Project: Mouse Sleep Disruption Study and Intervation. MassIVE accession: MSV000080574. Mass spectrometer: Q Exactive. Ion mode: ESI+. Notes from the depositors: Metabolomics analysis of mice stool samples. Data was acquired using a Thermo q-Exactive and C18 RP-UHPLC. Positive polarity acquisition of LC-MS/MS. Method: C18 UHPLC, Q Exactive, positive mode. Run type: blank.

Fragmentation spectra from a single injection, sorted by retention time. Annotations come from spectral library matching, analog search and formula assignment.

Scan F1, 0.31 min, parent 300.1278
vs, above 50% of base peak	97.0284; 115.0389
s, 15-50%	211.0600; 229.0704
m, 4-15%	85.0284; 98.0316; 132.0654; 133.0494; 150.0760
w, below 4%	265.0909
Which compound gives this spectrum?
Ion C10H22NO9+, likely [M+NH4]+ of C10H18O9; structure open. Class: Organooxygen compounds.
Structure candidates for C10H18O9 [M+NH4]+, most likely first: 0.06 Arabinopyranobiose, OC1COC(OC2C(O)COC(O)C2O)C(O)C1O; 0.05 2-O-b-Xylopyranosyl-arabinose, OC1COC(OC2C(O)OCC(O)C2O)C(O)C1O; 0.89 not listed
Peak formulas, by exact mass: 229.0704 C10H13O6+ (loss of H9NO3); 211.0600 C10H11O5+ (loss of H11NO4); 150.0760 C5H12NO4+; 133.0494 C5H9O4+; 115.0389 C5H7O3+; 97.0284 C5H5O2+; 85.0284 C4H5O2+

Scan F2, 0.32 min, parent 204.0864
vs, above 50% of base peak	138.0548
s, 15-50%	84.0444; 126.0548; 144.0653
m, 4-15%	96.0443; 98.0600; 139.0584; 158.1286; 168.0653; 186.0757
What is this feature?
Composition C8H14NO5+; not identified further. May be an in-source fragment.
Peak formulas, by exact mass: 186.0757 C8H12NO4+ (loss of H2O); 168.0653 C8H10NO3+ (loss of 2 H2O); 144.0653 C6H10NO3+ (loss of C2H4O2); 138.0548 C7H8NO2+ (loss of CH6O3); 126.0548 C6H8NO2+ (loss of C2H6O3); 98.0600 C5H8NO+; 96.0443 C5H6NO+; 84.0444 C4H6NO+

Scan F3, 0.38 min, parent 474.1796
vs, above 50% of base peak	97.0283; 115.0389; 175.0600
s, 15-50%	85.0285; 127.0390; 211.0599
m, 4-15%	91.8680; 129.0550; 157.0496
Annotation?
Ion C17H32NO14+, likely [M+NH4]+ of C17H28O14; structure open. Class: Organooxygen compounds.
Peak formulas, by exact mass: 211.0599 C10H11O5+; 175.0600 C7H11O5+; 157.0496 C7H9O4+; 129.0550 C6H9O3+; 127.0390 C6H7O3+; 115.0389 C5H7O3+; 97.0283 C5H5O2+; 85.0285 C4H5O2+

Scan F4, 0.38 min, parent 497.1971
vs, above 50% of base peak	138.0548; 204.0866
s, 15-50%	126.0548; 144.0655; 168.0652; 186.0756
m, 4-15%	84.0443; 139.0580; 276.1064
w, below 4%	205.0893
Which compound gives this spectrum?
Neutral formula C19H32N2O13 ([M+H]+); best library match (NAG)(NAM)-None, SMILES CC(=O)NC1C(OC2C(CO)OC(O)C(NC(C)=O)C2OC(C)C(=O)O)OC(CO)C(O)C1O.
Peak formulas, by exact mass: 204.0866 C8H14NO5+ HexNAc oxonium; 186.0756 C8H12NO4+; 168.0652 C8H10NO3+; 144.0655 C6H10NO3+; 138.0548 C7H8NO2+; 126.0548 C6H8NO2+; 84.0443 C4H6NO+

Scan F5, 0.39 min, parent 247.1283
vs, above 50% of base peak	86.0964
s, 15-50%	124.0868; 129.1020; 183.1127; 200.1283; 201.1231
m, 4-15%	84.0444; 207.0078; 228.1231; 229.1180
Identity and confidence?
Ion C10H19N2O5+, likely [M+H]+ of C10H18N2O5; structure open. Class: Carboxylic acids and derivatives.
Structure candidates for C10H18N2O5 [M+H]+, most likely first: 0.07 Ile-Asp, CCC(C)C(N)C(=O)NC(CC(=O)O)C(=O)O; 0.06 Leu-Asp, CC(C)CC(N)C(=O)NC(CC(=O)O)C(=O)O; 0.04 Asp-Ile, CCC(C)C(NC(=O)C(N)CC(=O)O)C(=O)O; 0.04 aspartylleucine, CC(C)CC(NC(=O)C(N)CC(=O)O)C(=O)O; 0.79 not listed
Peak formulas, by exact mass: 229.1180 C10H17N2O4+ (loss of H2O); 201.1231 C9H17N2O3+ (loss of CH2O2); 183.1127 C9H15N2O2+ (loss of CH2O2 + H2O); 129.1020 C6H13N2O+; 86.0964 C5H12N+; 84.0444 C4H6NO+

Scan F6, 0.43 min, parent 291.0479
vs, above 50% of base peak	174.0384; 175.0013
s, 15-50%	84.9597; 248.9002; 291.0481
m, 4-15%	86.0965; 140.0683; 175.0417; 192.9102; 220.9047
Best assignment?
No confident match or formula.

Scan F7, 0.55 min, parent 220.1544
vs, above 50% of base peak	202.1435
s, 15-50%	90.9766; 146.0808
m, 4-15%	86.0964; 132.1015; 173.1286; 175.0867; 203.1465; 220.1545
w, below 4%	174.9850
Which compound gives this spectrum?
Ion C10H22NO4+, likely [M+H]+ of C10H21NO4; structure open.
Structure candidates for C10H21NO4 [M+H]+, most likely first: 0.26 Miglustat, CCCCN1CC(O)C(O)C(O)C1CO; 0.74 not listed
Peak formulas, by exact mass: 220.1545 C10H22NO4+ precursor; 202.1435 C10H20NO3+ (loss of H2O); 146.0808 C6H12NO3+ (loss of C4H10O); 132.1015 C6H14NO2+ (loss of C4H8O2); 86.0964 C5H12N+

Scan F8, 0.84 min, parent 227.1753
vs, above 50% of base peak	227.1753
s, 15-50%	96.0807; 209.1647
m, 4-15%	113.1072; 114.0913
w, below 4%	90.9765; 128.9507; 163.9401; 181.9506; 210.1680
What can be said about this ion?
Composition C12H23N2O2+; not identified further.
Peak formulas, by exact mass: 227.1753 C12H23N2O2+ precursor; 209.1647 C12H21N2O+ (loss of H2O); 114.0913 C6H12NO+; 113.1072 C6H13N2+; 96.0807 C6H10N+

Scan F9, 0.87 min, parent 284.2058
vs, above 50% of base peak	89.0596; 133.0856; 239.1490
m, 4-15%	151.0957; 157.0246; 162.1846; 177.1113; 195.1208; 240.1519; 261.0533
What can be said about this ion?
Ion C12H30NO6+, likely [M+NH4]+ of C12H26O6; structure open. Class: Organooxygen compounds.
Structure candidates for C12H26O6 [M+NH4]+, most likely first: 0.54 3,6,9,12,15-Pentaoxaheptadecan-1-ol, CCOCCOCCOCCOCCOCCO; 0.46 not listed
Peak formulas, by exact mass: 239.1490 C10H23O6+ (loss of C2H7N); 151.0957 C6H15O4+; 133.0856 C6H13O3+; 89.0596 C4H9O2+

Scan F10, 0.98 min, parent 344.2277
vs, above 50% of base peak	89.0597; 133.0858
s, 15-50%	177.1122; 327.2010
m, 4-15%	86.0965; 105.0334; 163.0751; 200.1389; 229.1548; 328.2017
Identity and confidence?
[M+NH4]+ of C14H30O8: heptaethylene glycol, OCCOCCOCCOCCOCCOCCOCCO, or an isomer much like it. Class: Organooxygen compounds.
Structure candidates for C14H30O8 [M+NH4]+, most likely first: 0.47 heptaethylene glycol, OCCOCCOCCOCCOCCOCCOCCO; 0.53 not listed
Peak formulas, by exact mass: 327.2010 C14H31O8+ (loss of NH3); 177.1122 C8H17O4+; 163.0751 C10H11O2+; 133.0858 C6H13O3+; 105.0334 C7H5O+; 89.0597 C4H9O2+

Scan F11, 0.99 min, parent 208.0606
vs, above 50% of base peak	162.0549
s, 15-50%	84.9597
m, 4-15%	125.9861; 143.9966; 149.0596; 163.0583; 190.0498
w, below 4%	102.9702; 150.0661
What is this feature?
Ion C10H10NO4+, likely [M+H]+ of C10H9NO4; structure open.
Peak formulas, by exact mass: 190.0498 C10H8NO3+ (loss of H2O); 162.0549 C9H8NO2+ (loss of CH2O2); 149.0596 C9H9O2+ (loss of CHNO2)

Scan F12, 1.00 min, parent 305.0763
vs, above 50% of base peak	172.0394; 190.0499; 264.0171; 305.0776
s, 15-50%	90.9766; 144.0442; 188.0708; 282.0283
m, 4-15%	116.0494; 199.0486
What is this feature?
Ion C14H13N2O6+, likely [M+H]+ of C14H12N2O6; structure open.
Structure candidates for C14H12N2O6 [M+H]+, most likely first: 0.21 2-(2-oxo-1,2-dihydroquinoline-4-carboxamido)succinic acid, O=C(O)CC(NC(=O)c1cc(O)nc2ccccc12)C(=O)O; 0.13 N#CC(=Cc1ccc(O)cc1)C(=O)NC(CC(=O)O)C(=O)O (in silico); 0.66 not listed
Peak formulas, by exact mass: 305.0776 C14H13N2O6+ precursor; 190.0499 C10H8NO3+; 188.0708 C11H10NO2+; 172.0394 C10H6NO2+; 144.0442 C9H6NO+; 116.0494 C8H6N+

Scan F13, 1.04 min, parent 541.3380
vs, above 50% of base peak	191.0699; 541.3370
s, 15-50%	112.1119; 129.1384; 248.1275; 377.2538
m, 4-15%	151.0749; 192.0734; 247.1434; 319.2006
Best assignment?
Ion C30H45N4O5+, likely [M+H]+ of C30H44N4O5; structure open.
Peak formulas, by exact mass: 541.3370 C30H45N4O5+ precursor; 377.2538 C20H33N4O3+; 319.2006 C18H27N2O3+; 248.1275 C14H18NO3+; 247.1434 C14H19N2O2+; 191.0699 C11H11O3+; 151.0749 C9H11O2+; 129.1384 C7H17N2+; 112.1119 C7H14N+

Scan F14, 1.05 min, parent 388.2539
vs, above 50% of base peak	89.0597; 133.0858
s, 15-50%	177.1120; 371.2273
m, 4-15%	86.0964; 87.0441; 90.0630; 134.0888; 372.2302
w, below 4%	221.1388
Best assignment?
C16H34O9, seen as [M+NH4]+; assigned to Octaethylene glycol, OCCOCCOCCOCCOCCOCCOCCOCCO.
Structure candidates for C16H34O9 [M+NH4]+, most likely first: 0.90 Octaethylene glycol, OCCOCCOCCOCCOCCOCCOCCOCCO; 0.10 not listed
Peak formulas, by exact mass: 371.2273 C16H35O9+ (loss of NH3); 177.1120 C8H17O4+ from *CCOCCOCCOCCO; 133.0858 C6H13O3+ from *CCOCCOCCO; 89.0597 C4H9O2+ from *CCOCCO; 87.0441 C4H7O2+

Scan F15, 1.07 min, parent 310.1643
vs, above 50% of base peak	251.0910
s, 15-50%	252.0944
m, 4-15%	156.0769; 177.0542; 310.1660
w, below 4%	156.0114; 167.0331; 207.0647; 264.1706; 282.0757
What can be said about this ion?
C16H24NO5, seen as [M]+; assigned to Sinapine, COc1cc(C=CC(=O)OCC[N+](C)(C)C)cc(OC)c1O. Class: Cinnamic acids and derivatives.
Structure candidates for C16H24NO5 [M]+, most likely first: 0.92 Sinapine, COc1cc(C=CC(=O)OCC[N+](C)(C)C)cc(OC)c1O; 0.08 not listed
Peak formulas, by exact mass: 310.1660 C16H24NO5+ precursor; 251.0910 C13H15O5+ from *CCOC(=O)C=Cc1cc(OC)c(O)c(OC)c1; 177.0542 C10H9O3+ feruloyl acylium

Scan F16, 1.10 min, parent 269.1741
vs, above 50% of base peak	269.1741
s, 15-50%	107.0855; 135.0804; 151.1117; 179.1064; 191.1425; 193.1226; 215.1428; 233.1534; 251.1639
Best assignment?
Ion C15H25O4+, likely [M+H]+ of C15H24O4; structure open.
Structure candidates for C15H24O4 [M+H]+, most likely first: 0.10 Deoxydihydro-artemisinin, CC1CCC2C(C)C(O)OC3OC4(C)CCC1C32O4; 0.03 CC1CCC2C(C)COC3OC4(C)CCC1C32OO4; 0.87 not listed
Peak formulas, by exact mass: 269.1741 C15H25O4+ precursor; 251.1639 C15H23O3+ (loss of H2O); 233.1534 C15H21O2+ (loss of 2 H2O); 215.1428 C15H19O+ (loss of 3 H2O); 193.1226 C12H17O2+ (loss of C3H8O2); 191.1425 C13H19O+ (loss of C2H6O3); 179.1064 C11H15O2+ (loss of C4H10O2); 151.1117 C10H15O+; 135.0804 C9H11O+; 107.0855 C8H11+

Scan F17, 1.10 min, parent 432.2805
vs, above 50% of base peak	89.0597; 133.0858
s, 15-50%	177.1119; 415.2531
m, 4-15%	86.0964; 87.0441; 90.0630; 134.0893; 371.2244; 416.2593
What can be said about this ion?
[M+NH4]+ of C18H38O10: Nonaethylene glycol, OCCOCCOCCOCCOCCOCCOCCOCCOCCO, or an isomer much like it.
Structure candidates for C18H38O10 [M+NH4]+, most likely first: 0.44 Nonaethylene glycol, OCCOCCOCCOCCOCCOCCOCCOCCOCCO; 0.56 not listed
Peak formulas, by exact mass: 415.2531 C18H39O10+ (loss of NH3); 177.1119 C8H17O4+; 133.0858 C6H13O3+; 89.0597 C4H9O2+; 87.0441 C4H7O2+

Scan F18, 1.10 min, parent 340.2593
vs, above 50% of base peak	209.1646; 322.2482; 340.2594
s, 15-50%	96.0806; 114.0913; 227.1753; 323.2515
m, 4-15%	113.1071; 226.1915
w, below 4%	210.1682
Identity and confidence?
Composition C18H34N3O3+; not identified further.
Peak formulas, by exact mass: 340.2594 C18H34N3O3+ precursor; 322.2482 C18H32N3O2+ (loss of H2O); 227.1753 C12H23N2O2+; 226.1915 C12H24N3O+; 209.1646 C12H21N2O+; 114.0913 C6H12NO+; 113.1071 C6H13N2+; 96.0806 C6H10N+

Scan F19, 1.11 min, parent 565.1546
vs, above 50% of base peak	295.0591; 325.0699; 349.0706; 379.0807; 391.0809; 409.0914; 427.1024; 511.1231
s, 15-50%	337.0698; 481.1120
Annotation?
Isoschaftoside, C26H28O14, [M+H]+, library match (level 2). SMILES O=c1cc(-c2ccc(O)cc2)oc2c(C3OC(CO)C(O)C(O)C3O)c(O)c(C3OCC(O)C(O)C3O)c(O)c12 The spectrum does not separate it from Schaftoside (O=c1cc(-c2ccc(O)cc2)oc2c(C3OCC(O)C(O)C3O)c(O)c(C3OC(CO)C(O)C(O)C3O)c(O)c12).
Peak formulas, by exact mass: 511.1231 C26H23O11+ (loss of 3 H2O); 481.1120 C25H21O10+ (loss of CH8O4); 427.1024 C22H19O9+; 337.0698 C19H13O6+; 325.0699 C18H13O6+; 295.0591 C17H11O5+

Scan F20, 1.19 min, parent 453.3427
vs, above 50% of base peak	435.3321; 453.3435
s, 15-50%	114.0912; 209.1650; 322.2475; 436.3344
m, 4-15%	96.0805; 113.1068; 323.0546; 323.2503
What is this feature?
Composition C24H45N4O4+; not identified further.
Peak formulas, by exact mass: 453.3435 C24H45N4O4+ precursor; 435.3321 C24H43N4O3+ (loss of H2O); 322.2475 C18H32N3O2+; 209.1650 C12H21N2O+; 114.0912 C6H12NO+; 113.1068 C6H13N2+; 96.0805 C6H10N+

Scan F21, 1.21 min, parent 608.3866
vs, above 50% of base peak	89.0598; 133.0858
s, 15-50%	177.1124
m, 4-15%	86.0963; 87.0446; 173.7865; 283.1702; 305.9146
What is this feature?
[M+NH4]+ of C26H54O14: HO-PEG13-OH, OCCOCCOCCOCCOCCOCCOCCOCCOCCOCCOCCOCCOCCO, or an isomer much like it.
Structure candidates for C26H54O14 [M+NH4]+, most likely first: 0.48 HO-PEG13-OH, OCCOCCOCCOCCOCCOCCOCCOCCOCCOCCOCCOCCOCCO; 0.52 not listed
Peak formulas, by exact mass: 177.1124 C8H17O4+; 133.0858 C6H13O3+; 89.0598 C4H9O2+; 87.0446 C4H7O2+

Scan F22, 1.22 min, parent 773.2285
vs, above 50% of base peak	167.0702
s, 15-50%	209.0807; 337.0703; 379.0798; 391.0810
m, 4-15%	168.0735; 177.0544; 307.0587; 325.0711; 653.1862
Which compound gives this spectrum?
Ion C37H41O18+, likely [M+H]+ of C37H40O18; structure open.
Structure candidates for C37H40O18 [M+H]+, most likely first: 0.10 COc1cc(CCC(=O)OC2C(c3c(O)c(C4OC(CO)C(O)C(O)C4O)c(O)c4c(=O)cc(-c5ccc(O)cc5)oc34)OCC(O)C2O)cc(OC)c1O (in silico); 0.03 COc1cc(CCC(=O)OC2C(c3c(O)c(C4OC(CO)C(O)C(O)C4O)c4oc(-c5ccc(O)cc5)cc(=O)c4c3O)OCC(O)C2O)cc(OC)c1O (in silico); 0.87 not listed
Peak formulas, by exact mass: 653.1862 C33H33O14+; 391.0810 C22H15O7+; 379.0798 C21H15O7+; 337.0703 C19H13O6+; 325.0711 C18H13O6+; 307.0587 C18H11O5+; 209.0807 C11H13O4+; 177.0544 C10H9O3+; 167.0702 C9H11O3+

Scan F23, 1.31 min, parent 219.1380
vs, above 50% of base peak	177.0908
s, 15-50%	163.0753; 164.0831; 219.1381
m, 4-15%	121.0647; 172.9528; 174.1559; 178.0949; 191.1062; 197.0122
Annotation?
Composition C14H19O2+; not identified further.
Structure candidates for C14H18O2 [M+H]+, most likely first: 0.23 2,2,7,7-tetramethyl-3,6-dihydrofuro[3,2-g][1]benzofuran, CC1(C)Cc2ccc3c(c2O1)OC(C)(C)C3; 0.17 2,2-dimethyl-7-(2-methylprop-2-enoxy)-3H-1-benzofuran, C=C(C)COc1cccc2c1OC(C)(C)C2; 0.60 not listed
Peak formulas, by exact mass: 219.1381 C14H19O2+ precursor; 191.1062 C12H15O2+ (loss of C2H4); 177.0908 C11H13O2+ (loss of C3H6); 164.0831 C10H12O2+•; 163.0753 C10H11O2+ (loss of C4H8); 121.0647 C8H9O+ (loss of C6H10O)

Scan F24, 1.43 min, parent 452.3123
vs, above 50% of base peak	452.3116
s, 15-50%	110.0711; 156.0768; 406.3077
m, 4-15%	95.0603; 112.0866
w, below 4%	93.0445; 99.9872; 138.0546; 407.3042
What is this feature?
Ion C24H42N3O5+, likely [M+H]+ of C24H41N3O5; structure open. Class: Carboxylic acids and derivatives.
Structure candidates for C24H41N3O5 [M+H]+, most likely first: 0.12 O=C(O)CCCCCCCCCCCCCCCCC(=O)NC(Cc1cnc[nH]1)C(=O)O (in silico); 0.04 O=C(CCCCCCCC1OC1CCCCCCCCO)NC(Cc1cnc[nH]1)C(=O)O (in silico); 0.84 not listed
Peak formulas, by exact mass: 452.3116 C24H42N3O5+ precursor; 156.0768 C6H10N3O2+; 138.0546 C7H8NO2+; 112.0866 C5H10N3+; 110.0711 C5H8N3+; 95.0603 C5H7N2+; 93.0445 C5H5N2+

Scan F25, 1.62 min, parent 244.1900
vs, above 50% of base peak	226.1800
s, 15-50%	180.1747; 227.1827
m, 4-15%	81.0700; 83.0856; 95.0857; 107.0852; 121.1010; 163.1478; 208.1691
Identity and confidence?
Ion C13H26NO3+, likely [M+H]+ of C13H25NO3; structure open. Class: Fatty Acyls.
Structure candidates for C13H25NO3 [M+H]+, most likely first: 0.21 13-amino-13-oxotridecanoic acid, NC(=O)CCCCCCCCCCCC(=O)O (in silico); 0.79 not listed
Peak formulas, by exact mass: 226.1800 C13H24NO2+ (loss of H2O); 208.1691 C13H22NO+ (loss of 2 H2O); 180.1747 C12H22N+ (loss of CH2O2 + H2O); 163.1478 C12H19+ (loss of CH7NO3); 121.1010 C9H13+; 107.0852 C8H11+; 95.0857 C7H11+; 83.0856 C6H11+; 81.0700 C6H9+

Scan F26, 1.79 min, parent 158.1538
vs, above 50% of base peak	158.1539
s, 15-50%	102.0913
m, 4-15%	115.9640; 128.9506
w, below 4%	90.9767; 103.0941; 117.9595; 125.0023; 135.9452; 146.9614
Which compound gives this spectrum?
Ion C9H20NO+, likely [M+H]+ of C9H19NO; structure open.
Peak formulas, by exact mass: 158.1539 C9H20NO+ precursor; 102.0913 C5H12NO+ (loss of C4H8)

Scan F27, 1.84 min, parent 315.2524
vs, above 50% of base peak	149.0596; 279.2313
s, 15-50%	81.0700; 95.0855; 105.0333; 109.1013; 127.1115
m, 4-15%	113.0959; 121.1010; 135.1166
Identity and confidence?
Level 3: C18H34O4 | [M+H]+ | FA 18:1;O2 or isomer.
Peak formulas, by exact mass: 279.2313 C18H31O2+ (loss of 2 H2O); 135.1166 C10H15+; 121.1010 C9H13+; 113.0959 C7H13O+; 109.1013 C8H13+; 105.0333 C7H5O+; 95.0855 C7H11+; 81.0700 C6H9+

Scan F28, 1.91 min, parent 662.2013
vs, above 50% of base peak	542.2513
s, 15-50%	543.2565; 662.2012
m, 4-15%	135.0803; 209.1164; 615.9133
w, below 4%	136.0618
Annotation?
Unknown.

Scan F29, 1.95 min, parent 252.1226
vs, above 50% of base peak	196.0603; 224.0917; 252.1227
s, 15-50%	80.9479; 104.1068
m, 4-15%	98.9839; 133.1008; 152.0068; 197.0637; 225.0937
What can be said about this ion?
Ion C13H18NO4+, likely [M+H]+ of C13H17NO4; structure open.
Structure candidates for C13H17NO4 [M+H]+, most likely first: 0.60 CCOC(=O)c1cc(C(=O)OCC)c(C)nc1C; 0.40 not listed
Peak formulas, by exact mass: 252.1227 C13H18NO4+ precursor; 224.0917 C11H14NO4+ (loss of C2H4); 196.0603 C9H10NO4+ (loss of C4H8); 133.1008 C10H13+; 104.1068 C5H14NO+

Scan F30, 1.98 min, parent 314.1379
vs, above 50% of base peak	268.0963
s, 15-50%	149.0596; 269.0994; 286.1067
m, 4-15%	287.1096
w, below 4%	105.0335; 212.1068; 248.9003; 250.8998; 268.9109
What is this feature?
C18H19NO4, seen as [M+H]+; assigned to Coumarin 314, CCOC(=O)c1cc2cc3c4c(c2oc1=O)CCCN4CCC3.
Structure candidates for C18H19NO4 [M+H]+, most likely first: 0.95 Coumarin 314, CCOC(=O)c1cc2cc3c4c(c2oc1=O)CCCN4CCC3; 0.05 not listed
Peak formulas, by exact mass: 286.1067 C16H16NO4+ (loss of C2H4); 268.0963 C16H14NO3+ (loss of C2H6O); 149.0596 C9H9O2+

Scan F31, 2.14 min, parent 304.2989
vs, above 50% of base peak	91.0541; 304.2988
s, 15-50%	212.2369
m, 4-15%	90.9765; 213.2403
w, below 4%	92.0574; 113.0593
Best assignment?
[M]+ of C21H38N: Benzododecinium, CCCCCCCCCCCC[N+](C)(C)Cc1ccccc1, or an isomer much like it.
Structure candidates for C21H38N [M]+, most likely first: 0.46 Benzododecinium, CCCCCCCCCCCC[N+](C)(C)Cc1ccccc1; 0.54 not listed
Peak formulas, by exact mass: 304.2988 C21H38N+ precursor; 212.2369 C14H30N+ (loss of C7H8); 91.0541 C7H7+

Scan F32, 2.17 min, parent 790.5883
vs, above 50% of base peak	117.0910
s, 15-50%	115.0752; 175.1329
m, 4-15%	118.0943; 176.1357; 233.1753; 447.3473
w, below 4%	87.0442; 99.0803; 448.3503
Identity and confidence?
Ion C39H84NO14+, likely [M+NH4]+ of C39H80O14; structure open.
Structure candidates for C39H80O14 [M+NH4]+, most likely first: 0.61 CC(O)COC(C)COC(C)COC(C)COC(C)COC(C)COC(C)COC(C)COC(C)COC(C)COC(C)COC(C)COC(C)CO; 0.39 not listed
Peak formulas, by exact mass: 233.1753 C12H25O4+; 175.1329 C9H19O3+; 117.0910 C6H13O2+; 115.0752 C6H11O2+

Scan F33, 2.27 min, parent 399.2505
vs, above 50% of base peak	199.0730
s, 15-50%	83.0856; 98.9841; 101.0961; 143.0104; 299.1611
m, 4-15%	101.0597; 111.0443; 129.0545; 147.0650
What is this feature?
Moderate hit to Tri(butoxyethyl)phosphate, C(CC)COCCOP(=O)(OCCOCCCC)OCCOCCCC; C18H39O7P as [M+H]+. The formula is firmer than the structure.
Peak formulas, by exact mass: 299.1611 C12H28O6P+; 199.0730 C6H16O5P+; 143.0104 C2H8O5P+; 101.0961 C6H13O+; 98.9841 H4O4P+; 83.0856 C6H11+

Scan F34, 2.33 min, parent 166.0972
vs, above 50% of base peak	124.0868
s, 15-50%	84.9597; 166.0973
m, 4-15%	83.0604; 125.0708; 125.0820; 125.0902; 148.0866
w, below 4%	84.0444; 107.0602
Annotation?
Composition C8H12N3O+; not identified further.
Peak formulas, by exact mass: 166.0973 C8H12N3O+ precursor; 148.0866 C8H10N3+ (loss of H2O); 125.0708 C6H9N2O+ (loss of C2H3N); 124.0868 C6H10N3+ (loss of C2H2O); 83.0604 C4H7N2+ (loss of C4H5NO)

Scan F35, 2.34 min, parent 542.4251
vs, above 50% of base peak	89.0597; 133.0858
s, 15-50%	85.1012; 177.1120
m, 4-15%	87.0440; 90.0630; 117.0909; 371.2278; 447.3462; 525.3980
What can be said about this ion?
Level 3: related to the [M+NH4]+ ion of Polidocanol, CCCCCCCCCCCCOCCOCCOCCOCCOCCOCCOCCOCCOCCO, with -C3H6O (-58.0419 Da). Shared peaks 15, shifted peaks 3. Formula C27H56O9, [M+NH4]+. Treat the relationship as a lead only.
Peak formulas, by exact mass: 525.3980 C27H57O9+ (loss of NH3); 371.2278 C16H35O9+; 177.1120 C8H17O4+; 133.0858 C6H13O3+; 117.0909 C6H13O2+; 89.0597 C4H9O2+; 87.0440 C4H7O2+; 85.1012 C6H13+

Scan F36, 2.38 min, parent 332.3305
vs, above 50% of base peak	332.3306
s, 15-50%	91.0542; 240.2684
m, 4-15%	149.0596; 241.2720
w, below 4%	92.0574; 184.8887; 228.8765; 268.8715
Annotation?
[M]+ of C23H42N: Benzyl-dimethyl-tetradecylammonium, CCCCCCCCCCCCCC[N+](C)(C)Cc1ccccc1, or an isomer much like it.
Structure candidates for C23H42N [M]+, most likely first: 0.95 Benzyl-dimethyl-tetradecylammonium, CCCCCCCCCCCCCC[N+](C)(C)Cc1ccccc1; 0.05 not listed
Peak formulas, by exact mass: 332.3306 C23H42N+ precursor; 240.2684 C16H34N+ (loss of C7H8); 91.0542 C7H7+

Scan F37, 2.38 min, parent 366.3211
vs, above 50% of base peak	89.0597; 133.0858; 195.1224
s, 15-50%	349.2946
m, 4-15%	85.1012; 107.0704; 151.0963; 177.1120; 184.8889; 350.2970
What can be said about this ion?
Ion C19H44NO5+, likely [M+NH4]+ of C19H40O5; structure open.
Structure candidates for C19H40O5 [M+NH4]+, most likely first: 0.49 2-[2-[2-(2-undecoxyethoxy)ethoxy]ethoxy]ethanol, CCCCCCCCCCCOCCOCCOCCOCCO; 0.51 not listed
Peak formulas, by exact mass: 349.2946 C19H41O5+ (loss of NH3); 195.1224 C8H19O5+; 151.0963 C6H15O4+; 107.0704 C4H11O3+; 85.1012 C6H13+

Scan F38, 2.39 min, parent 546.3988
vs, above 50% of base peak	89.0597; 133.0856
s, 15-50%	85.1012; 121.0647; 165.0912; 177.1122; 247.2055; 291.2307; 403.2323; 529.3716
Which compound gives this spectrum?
Composition C29H56NO8+; not identified further.
Peak formulas, by exact mass: 529.3716 C29H53O8+ (loss of NH3); 403.2323 C20H35O8+; 291.2307 C19H31O2+; 247.2055 C17H27O+; 165.0912 C10H13O2+; 121.0647 C8H9O+; 85.1012 C6H13+
